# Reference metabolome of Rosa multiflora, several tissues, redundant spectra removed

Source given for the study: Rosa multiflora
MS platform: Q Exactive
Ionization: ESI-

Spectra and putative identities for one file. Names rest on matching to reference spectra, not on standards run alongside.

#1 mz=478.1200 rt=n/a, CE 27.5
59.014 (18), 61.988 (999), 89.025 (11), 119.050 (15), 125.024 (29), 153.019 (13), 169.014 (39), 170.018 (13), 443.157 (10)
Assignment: Formula only (level 4): ion C18H24NO14-; adduct uncertain.

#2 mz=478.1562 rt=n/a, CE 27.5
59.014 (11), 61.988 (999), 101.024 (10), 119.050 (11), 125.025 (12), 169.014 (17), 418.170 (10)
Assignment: The ion is best explained as C19H28NO13-.

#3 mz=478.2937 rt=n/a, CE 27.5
78.959 (83, O3P-), 140.012 (18), 196.038 (16), 214.048 (26), 281.248 (999, C18H33O2- loss of C5H12NO5P), 282.252 (65), 478.294 (101, precursor)
Assignment: LPE 18:1, C23H46NO7P, [M-H]-; lysophosphatidylethanolamine by its class-specific fragments.

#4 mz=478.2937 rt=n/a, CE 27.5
78.959 (301, O3P-), 122.001 (10), 140.012 (47, C2H7NO4P-), 152.996 (37), 171.007 (21), 196.038 (101, C5H11NO5P-), 214.049 (24), 281.248 (999, C18H33O2- loss of C5H12NO5P), 282.252 (76), 478.294 (340, precursor)
Assignment: Fragments are those of a lysophosphatidylethanolamine. Mass fits LPE 18:1, C23H46NO7P, as [M-H]-.

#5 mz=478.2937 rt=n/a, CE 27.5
61.988 (11), 78.959 (999, O3P-), 96.970 (92, H2O4P-), 152.996 (176, C3H6O5P-), 171.006 (200, C3H8O6P-), 404.258 (13), 478.294 (591, precursor)
Assignment: Likely formula C23H46NO7P ([M-H]-, ion C23H45NO7P-). Estimated probability 0.99.
Chance of each structure for C23H46NO7P [M-H]-: GP-NAE 18:1, CCCCCCCCC=CCCCCCCCC(=O)NCCOP(=O)(O)OCC(O)CO (0.49); CCCCCCCCC=CCCCCCCCC(=O)C(CN)OP(=O)(O)OCC(O)CO (0.08); not listed (0.43)

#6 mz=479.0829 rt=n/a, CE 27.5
59.014 (98), 137.024 (54, C7H5O3-), 151.004 (87), 178.999 (91), 214.027 (70), 242.023 (64), 243.028 (45), 259.025 (76, C13H7O6-), 270.016 (83), 271.024 (427), 287.019 (221), 316.022 (999, C15H8O8-•), 317.029 (222), 479.081 (782, precursor)
Assignment: Myricetin-3-O-galactoside, C21H20O13, [M-H]-, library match (level 2). SMILES OC1C(O)C(CO)OC(Oc2c(-c3cc(O)c(O)c(O)c3)oc3cc(O)cc(O)c3c2=O)C1O Regioisomers cannot be ruled out by MS2.

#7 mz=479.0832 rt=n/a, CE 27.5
125.024 (88, C6H5O3-), 135.045 (57), 137.024 (56, C7H5O3-), 151.004 (81), 169.014 (118, C7H5O5-), 178.999 (65), 214.027 (65), 242.022 (56), 259.025 (75, C13H7O6-), 270.017 (67), 271.024 (379), 287.020 (222), 316.022 (999, C15H8O8-•), 317.029 (217)
Assignment: Neutral formula C21H20O13 ([M-H]-); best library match Myricetin-3-O-galactoside, SMILES O=c1c(OC2OC(CO)C(O)C(O)C2O)c(-c2cc(O)c(O)c(O)c2)oc2cc(O)cc(O)c12. Isomers are not excluded.

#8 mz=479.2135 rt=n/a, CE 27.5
59.014 (174, C2H3O2-), 61.988 (228), 71.014 (213, C3H3O2-), 75.009 (483, C2H3O3-), 85.030 (145, C4H5O2-), 87.009 (142, C3H3O3-), 99.009 (102, C4H3O3-), 129.019 (260, C5H5O4-), 159.030 (84, C6H7O5-), 177.040 (966, C6H9O6-), 183.139 (393, C11H19O2-), 195.051 (355, C6H11O7-), 301.166 (87, C15H25O6- loss of C6H10O6), 479.213 (999, precursor)
Assignment: Ion formula C21H35O12-; adduct and structure open. Estimated probability 0.98.

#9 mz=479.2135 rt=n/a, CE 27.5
59.014 (88, C2H3O2-), 61.988 (121), 71.014 (156, C3H3O2-), 75.009 (517, C2H3O3-), 85.029 (173, C4H5O2-), 87.009 (111, C3H3O3-), 99.009 (85, C4H3O3-), 129.020 (196, C5H5O4-), 159.030 (99, C6H7O5-), 177.040 (567, C6H9O6-), 183.139 (480, C11H19O2-), 195.051 (426, C6H11O7-), 301.166 (186, C15H25O6- loss of C6H10O6), 479.213 (999, precursor)
Assignment: Ion formula C21H35O12-; adduct and structure open. Estimated probability 0.98.

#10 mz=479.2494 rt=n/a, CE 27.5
59.014 (999, C2H3O2-), 71.014 (127, C3H3O2-), 73.029 (114, C3H5O2-), 83.014 (44, C4H3O2-), 85.029 (85, C4H5O2-), 87.045 (30), 89.024 (21), 99.009 (41, C4H3O3-), 101.024 (142, C4H5O3-), 113.025 (54, C5H5O3-), 161.046 (30), 305.197 (136, C15H29O6- loss of C7H10O5), 437.239 (206, C20H37O10- loss of C2H2O), 479.251 (214, precursor)
Assignment: Ion formula C22H39O11-; adduct and structure open. Estimated probability 0.99.

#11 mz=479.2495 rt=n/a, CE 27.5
59.014 (999, C2H3O2-), 61.988 (284), 71.014 (39), 73.030 (42, C3H5O2-), 85.030 (38), 87.045 (50, C4H7O2-), 99.009 (26), 101.025 (42, C4H5O3-), 113.024 (24), 161.046 (20), 191.056 (19), 305.197 (40, C15H29O6- loss of C7H10O5), 437.240 (63, C20H37O10- loss of C2H2O), 443.278 (16)
Assignment: Ion formula C22H39O11-; adduct and structure open. Estimated probability 0.98.

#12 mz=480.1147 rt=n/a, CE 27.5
59.014 (132, C2H3O2-), 60.017 (11), 61.988 (999), 71.014 (23), 85.030 (11), 121.030 (86, C7H5O2-), 122.033 (36), 137.025 (11), 145.030 (23), 146.033 (14), 153.019 (15), 161.025 (11), 163.040 (10), 300.999 (12)
Assignment: The ion is best explained as C21H22NO12-.

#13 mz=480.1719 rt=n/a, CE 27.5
59.014 (314, C2H3O2-), 61.988 (999), 71.014 (34), 73.029 (15), 85.029 (29), 89.024 (17), 113.024 (14), 125.024 (15), 161.025 (17), 161.045 (20), 169.015 (15), 191.056 (133, C7H11O6-), 362.225 (20), 449.149 (20)
Assignment: Level 4: C19H30NO13-.

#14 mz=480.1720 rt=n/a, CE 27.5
53.033 (10), 59.014 (338, C2H3O2-), 61.988 (999), 71.013 (28), 85.029 (20), 89.024 (14), 97.029 (14), 101.025 (14), 113.024 (21), 125.025 (15), 169.927 (18), 178.848 (12), 275.888 (12), 331.174 (18)
Assignment: The ion is best explained as C19H30NO13-.

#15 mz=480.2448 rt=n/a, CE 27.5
59.014 (35), 61.988 (999), 71.014 (16), 93.034 (13), 101.025 (11), 125.025 (14), 133.029 (34), 137.025 (12), 161.024 (101, C9H5O3-), 319.141 (10), 421.210 (13)
Assignment: Level 4: C21H38NO11-.

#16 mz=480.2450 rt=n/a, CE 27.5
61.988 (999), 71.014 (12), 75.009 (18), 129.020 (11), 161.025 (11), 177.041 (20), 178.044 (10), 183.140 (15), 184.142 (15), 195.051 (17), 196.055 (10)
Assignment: Precursor ion composition C21H38NO11-; no structure assigned.

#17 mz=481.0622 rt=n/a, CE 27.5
163.041 (33), 175.040 (29), 185.025 (34), 201.019 (51), 203.035 (53, C11H7O4-), 229.014 (140), 231.029 (55, C12H7O5-), 257.009 (109), 258.017 (54), 275.020 (518, C13H7O7-), 283.997 (36), 300.999 (999), 302.002 (67), 481.061 (659, precursor)
Assignment: Likely formula C20H18O14 ([M-H]-, ion C20H17O14-). Estimated probability 0.99.

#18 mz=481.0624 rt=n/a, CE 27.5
173.025 (27), 185.025 (37), 201.020 (44), 203.035 (66, C11H7O4-), 229.014 (115), 231.030 (35), 249.041 (27), 257.009 (108), 258.016 (43), 275.020 (458, C13H7O7-), 276.023 (26), 300.999 (999), 302.002 (63), 481.062 (657, precursor)
Assignment: Likely formula C20H18O14 ([M-H]-, ion C20H17O14-). Estimated probability 1.00.

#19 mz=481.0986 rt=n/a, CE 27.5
123.009 (68), 123.045 (35, C7H7O2-), 124.017 (182, C6H4O3-•), 125.024 (346, C6H5O3-), 137.025 (32, C7H5O3-), 149.996 (302), 151.003 (37), 152.012 (34), 167.035 (102, C8H7O4-), 168.006 (554, C7H4O5-•), 169.014 (55, C7H5O5-), 191.056 (251, C7H11O6-), 331.067 (45, C13H15O10- loss of C8H6O3), 481.098 (999, precursor)
Assignment: Likely formula C21H22O13 ([M-H]-, ion C21H21O13-). Class: Tannins. Estimated probability 0.99.

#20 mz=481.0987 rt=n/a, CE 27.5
119.050 (283, C8H7O-), 125.024 (641, C6H5O3-), 139.040 (834, C7H7O3-), 152.011 (307, C7H4O4-•), 153.019 (342, C7H5O4-), 163.040 (292, C9H7O3-), 165.019 (418, C8H5O4-), 167.035 (237, C8H7O4-), 167.108 (198, C10H15O2-), 169.014 (803, C7H5O5-), 300.999 (228), 313.056 (486, C13H13O9- loss of C8H8O4), 345.082 (319), 481.099 (999, precursor)
Assignment: Likely formula C21H22O13 ([M-H]-, ion C21H21O13-). Estimated probability 0.99.
Chance of each structure for C21H22O13 [M-H]-: COc1cc(C(=O)O)ccc1OC1OC(COC(=O)c2cc(O)c(O)c(O)c2)C(O)C(O)C1O (0.21); COc1cc(C(=O)OC2OC(COC(=O)c3cc(O)c(O)c(O)c3)C(O)C(O)C2O)ccc1O (0.07); COc1cc(C(=O)OCC2OC(OC(=O)c3cc(O)c(O)c(O)c3)C(O)C(O)C2O)ccc1O (0.04); not listed (0.68)

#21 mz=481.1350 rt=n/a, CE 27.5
83.050 (58, C5H7O-), 93.035 (373, C6H5O-), 111.045 (94, C6H7O2-), 119.050 (999, C8H7O-), 120.054 (34), 137.024 (248, C7H5O3-), 145.030 (106, C9H5O2-), 153.020 (50, C7H5O4-), 155.035 (174, C7H7O4-), 163.040 (883, C9H7O3-), 181.015 (34), 319.082 (620, C16H15O7- loss of C6H10O5), 320.084 (39), 481.135 (260, precursor)
Assignment: Likely formula C22H26O12 ([M-H]-, ion C22H25O12-). Estimated probability 0.99.

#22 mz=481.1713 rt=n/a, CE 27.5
59.014 (115, C2H3O2-), 71.014 (64, C3H3O2-), 107.014 (81), 123.009 (292), 125.024 (313, C6H5O3-), 139.004 (80), 151.004 (210), 167.108 (65, C10H15O2-), 168.006 (42), 169.014 (509, C7H5O5-), 181.123 (35, C11H17O2-), 211.025 (99, C9H7O6-), 313.057 (45, C13H13O9- loss of C10H16O2), 481.171 (999, precursor)
Assignment: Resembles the [M-H]- spectrum of Eucalmaidin B (CC(C)(O)C1CC=C(C(=O)OCC2OC(Oc3c(O)cc(C(=O)O)cc3O)C(O)C(O)C2O)CC1, m/z 497.1664); the precursor differs by -O. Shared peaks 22, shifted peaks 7. Likely C23H30O11, observed as [M-H]-. Likely change: one oxygen fewer (a deoxy form). The formula is firmer than the structure.

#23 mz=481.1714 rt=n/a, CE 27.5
59.014 (27, C2H3O2-), 61.988 (88), 71.014 (36, C3H3O2-), 85.030 (49, C4H5O2-), 108.022 (546, C6H4O2-•), 109.030 (478, C6H5O2-), 123.008 (23), 125.024 (28, C6H5O3-), 152.011 (549, C7H4O4-•), 153.019 (305, C7H5O4-), 161.024 (26, C9H5O3-), 169.014 (22, C7H5O5-), 315.072 (43, C13H15O9- loss of C10H14O2), 481.171 (999, precursor)
Assignment: Ion formula C23H29O11-; adduct and structure open. Estimated probability 1.00.

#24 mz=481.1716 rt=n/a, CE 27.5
59.014 (27, C2H3O2-), 61.988 (101), 71.014 (41, C3H3O2-), 85.030 (55, C4H5O2-), 108.022 (554, C6H4O2-•), 109.030 (512, C6H5O2-), 123.009 (24), 125.024 (30, C6H5O3-), 133.029 (22), 152.012 (504, C7H4O4-•), 153.019 (328, C7H5O4-), 161.024 (39, C9H5O3-), 315.073 (58, C13H15O9- loss of C10H14O2), 481.171 (999, precursor)
Assignment: Ion formula C23H29O11-; adduct and structure open. Class: Saccharolipids. Estimated probability 1.00.

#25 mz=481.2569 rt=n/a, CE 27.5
70.094 (42), 78.959 (419, O3P-), 96.970 (26), 152.996 (575, C3H6O5P-), 171.006 (197, C3H8O6P-), 227.032 (37), 245.043 (999, C6H14O8P-), 246.046 (30), 253.217 (604, C16H29O2-), 254.220 (34), 481.257 (412, precursor)
Assignment: Lipid: LPG 16:1 (C22H43O9P, [M-H]-).

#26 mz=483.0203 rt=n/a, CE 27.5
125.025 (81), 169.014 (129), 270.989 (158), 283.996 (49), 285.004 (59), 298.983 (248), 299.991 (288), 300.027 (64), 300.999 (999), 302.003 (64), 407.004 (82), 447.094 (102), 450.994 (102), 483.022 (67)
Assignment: Likely formula C22H12O13 ([M-H]-, ion C22H11O13-). Class: Tannins. Estimated probability 0.99.

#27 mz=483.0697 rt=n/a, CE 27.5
151.003 (80), 169.014 (60, C7H5O5-), 255.030 (80), 270.990 (166), 271.022 (144), 285.003 (58), 298.983 (247), 299.991 (277), 300.027 (254), 300.998 (999, C8H10ClO10- loss of C13H10O), 301.034 (223, C9H14ClO9- loss of C12H6O2), 407.002 (65), 447.094 (371, C21H19O11- loss of HCl), 450.995 (106)
Assignment: quercitrin, CC1OC(Oc2c(-c3ccc(O)c(O)c3)oc3cc(O)cc(O)c3c2=O)C(O)C(O)C1O or a close isomer (C21H20O11, [M+Cl]-). Estimated probability 0.93.
Chance of each structure for C21H20O11 [M+Cl]-: quercitrin, CC1OC(Oc2c(-c3ccc(O)c(O)c3)oc3cc(O)cc(O)c3c2=O)C(O)C(O)C1O (0.46); quercetin 3-O-rhamnofuranoside, CC(O)C1OC(Oc2c(-c3ccc(O)c(O)c3)oc3cc(O)cc(O)c3c2=O)C(O)C1O (0.12); CC1OC(O)C(O)C(O)C1Oc1c(-c2ccc(O)c(O)c2)oc2cc(O)cc(O)c2c1=O (0.05); Quercetin-7-O-rhamnoside, CC1OC(Oc2cc(O)c3c(=O)c(O)c(-c4ccc(O)c(O)c4)oc3c2)C(O)C(O)C1O (0.03); not listed (0.34)

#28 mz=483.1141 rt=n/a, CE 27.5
85.029 (61, C4H5O2-), 87.009 (45, C3H3O3-), 99.009 (58, C4H3O3-), 113.024 (72, C5H5O3-), 113.996 (223, C4H2O4-•), 115.004 (84, C4H3O4-), 119.050 (124, C8H7O-), 157.014 (67, C6H5O5-), 163.040 (108, C9H7O3-), 174.017 (181, C6H6O6-•), 277.056 (407, C10H13O9-), 337.077 (999, C12H17O11- loss of C9H6O2), 338.080 (46), 483.114 (821, precursor)
Assignment: Likely formula C21H24O13 ([M-H]-, ion C21H23O13-). Estimated probability 0.99.

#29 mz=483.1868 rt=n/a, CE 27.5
59.014 (38, C2H3O2-), 71.014 (46, C3H3O2-), 75.009 (58, C2H3O3-), 85.030 (37, C4H5O2-), 107.014 (78), 123.009 (104), 125.024 (397, C6H5O3-), 139.004 (42), 151.004 (55), 168.006 (36), 169.014 (597, C7H5O5-), 177.040 (220, C6H9O6-), 329.051 (91), 483.187 (999, precursor)
Assignment: Likely formula C23H32O11 ([M-H]-, ion C23H31O11-). Estimated probability 0.97.
Chance of each structure for C23H32O11 [M-H]-: CC(C)(O)C1CC=C(COC2OC(COC(=O)c3cc(O)c(O)c(O)c3)C(O)C(O)C2O)CC1 (0.10); CC1(C)OC2(C)CCC1CC2OC1OC(COC(=O)c2cc(O)c(O)c(O)c2)C(O)C(O)C1O (0.06); not listed (0.84)

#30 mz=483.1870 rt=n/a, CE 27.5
59.014 (40, C2H3O2-), 71.014 (31, C3H3O2-), 107.014 (42), 123.009 (154), 125.024 (176, C6H5O3-), 139.004 (64), 140.012 (39, C6H4O4-•), 151.004 (120), 168.006 (43, C7H4O5-•), 169.014 (256, C7H5O5-), 177.040 (28, C6H9O6-), 211.025 (28, C9H7O6-), 301.000 (65), 483.187 (999, precursor)
Assignment: Likely formula C23H32O11 ([M-H]-, ion C23H31O11-). Estimated probability 0.99.
Chance of each structure for C23H32O11 [M-H]-: CC(C)(O)C1CC=C(COC2OC(COC(=O)c3cc(O)c(O)c(O)c3)C(O)C(O)C2O)CC1 (0.10); CC1(C)OC2(C)CCC1CC2OC1OC(COC(=O)c2cc(O)c(O)c(O)c2)C(O)C(O)C1O (0.06); not listed (0.84)

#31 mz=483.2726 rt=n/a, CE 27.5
78.959 (162, O3P-), 96.970 (16), 152.996 (303, C3H6O5P-), 171.006 (13), 227.032 (37), 255.233 (999, C16H31O2-), 256.236 (55), 391.225 (10), 483.272 (527, precursor)
Assignment: LPG 16:0, C22H45O9P, [M-H]-; lysophosphatidylglycerol by its class-specific fragments.

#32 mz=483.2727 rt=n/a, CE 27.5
78.959 (66, O3P-), 152.996 (142, C3H6O5P-), 171.006 (15), 227.033 (36), 245.042 (12), 255.233 (999, C16H31O2-), 256.236 (70), 483.272 (292, precursor)
Assignment: LPG 16:0, C22H45O9P, [M-H]-; lysophosphatidylglycerol by its class-specific fragments.

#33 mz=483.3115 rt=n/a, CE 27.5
71.050 (12, C4H7O-), 83.050 (27, C5H7O-), 355.264 (13, C24H35O2- loss of C6H8O3), 375.268 (9), 391.301 (73, C28H39O- loss of C2H4O4), 392.302 (11), 411.289 (10), 421.312 (37, C29H41O2- loss of CH2O3), 437.304 (9), 439.320 (21), 453.300 (15, C29H41O4- loss of CH2O), 465.301 (159, C30H41O4- loss of H2O), 466.304 (16), 483.311 (999, precursor)
Assignment: Ion formula C30H43O5-; adduct and structure open. Estimated probability 1.00.
